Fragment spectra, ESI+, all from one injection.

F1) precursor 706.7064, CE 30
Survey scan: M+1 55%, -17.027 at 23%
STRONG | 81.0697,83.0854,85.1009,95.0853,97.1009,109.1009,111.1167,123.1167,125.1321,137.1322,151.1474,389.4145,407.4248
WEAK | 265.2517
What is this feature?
Likely formula C46H88O3 ([M+NH4]+, ion C46H92NO3+). Retention 20.5 min.
Peak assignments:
- 81.0697 C6H9+
- 83.0854 C6H11+
- 85.1009 C6H13+
- 95.0853 C7H11+
- 97.1009 C7H13+
- 109.1009 C8H13+
- 111.1167 C8H15+
- 123.1167 C9H15+
- 125.1321 C9H17+
- 137.1322 C10H17+
- 151.1474 C11H19+
- 265.2517 C18H33O+
- 389.4145 C28H53+
- 407.4248 C28H55O+

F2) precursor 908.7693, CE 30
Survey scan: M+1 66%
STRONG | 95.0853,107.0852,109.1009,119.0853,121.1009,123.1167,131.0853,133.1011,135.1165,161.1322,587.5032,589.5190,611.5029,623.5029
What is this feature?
triacylglycerol; TG 55:7; C58H98O6; [M+NH4]+. Retention 20.5 min.
Peak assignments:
- 95.0853 C7H11+
- 107.0852 C8H11+
- 109.1009 C8H13+
- 119.0853 C9H11+
- 121.1009 C9H13+
- 123.1167 C9H15+
- 131.0853 C10H11+
- 133.1011 C10H13+
- 135.1165 C10H15+
- 161.1322 C12H17+
- 587.5032 C38H67O4+
- 589.5190 C38H69O4+
- 611.5029 C40H67O4+
- 623.5029 C41H67O4+

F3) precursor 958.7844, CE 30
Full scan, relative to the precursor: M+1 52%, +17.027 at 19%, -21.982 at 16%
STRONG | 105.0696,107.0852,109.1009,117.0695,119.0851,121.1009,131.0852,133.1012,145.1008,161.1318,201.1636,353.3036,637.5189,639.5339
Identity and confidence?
[M+NH4]+ of TG 59:10, C62H100O6 (rule-based lipid annotation). Retention 20.5 min.
Peak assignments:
- 105.0696 C8H9+
- 107.0852 C8H11+
- 109.1009 C8H13+
- 117.0695 C9H9+
- 119.0851 C9H11+
- 121.1009 C9H13+
- 131.0852 C10H11+
- 133.1012 C10H13+
- 145.1008 C11H13+
- 161.1318 C12H17+
- 201.1636 C15H21+
- 353.3036 C22H41O3+
- 637.5189 C42H69O4+
- 639.5339 C42H71O4+

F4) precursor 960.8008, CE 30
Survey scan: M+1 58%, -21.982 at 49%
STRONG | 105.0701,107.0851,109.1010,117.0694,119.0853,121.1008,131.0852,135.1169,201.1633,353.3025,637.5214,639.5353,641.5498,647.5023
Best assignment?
The ion is C62H106NO6+. Class: Glycerolipids. Retention 20.7 min.
Peak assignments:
- 105.0701 C8H9+
- 107.0851 C8H11+
- 109.1010 C8H13+
- 117.0694 C9H9+
- 119.0853 C9H11+
- 121.1008 C9H13+
- 131.0852 C10H11+
- 135.1169 C10H15+
- 201.1633 C15H21+
- 639.5353 C45H69NO+•
- 641.5498 C42H73O4+
- 647.5023 C43H67O4+

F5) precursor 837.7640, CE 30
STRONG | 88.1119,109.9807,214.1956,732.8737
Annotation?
The ion is C51H101N2O6+. This ion alone may not settle the call. Retention 20.7 min.
Peak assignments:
- 88.1119 C5H14N+

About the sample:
Organism or sample type: Caenorhabditis elegans
MS platform: Thermo Orbitrap ID-X Tribrid
Sample metadata: time: day 1 adult; genotype: osm-8(dr170) ptr-23(dr180) double mutant; medium: NGM plates with OP50, 51 mM NaCl; material: whole worms (day 1 adults); method: positive mode lipidomics, C18; chromatography: Reversed phase; Thermo Accucore Vanquish C18+ UHPLC (100 x 2.1mm, 1.5um)
Study: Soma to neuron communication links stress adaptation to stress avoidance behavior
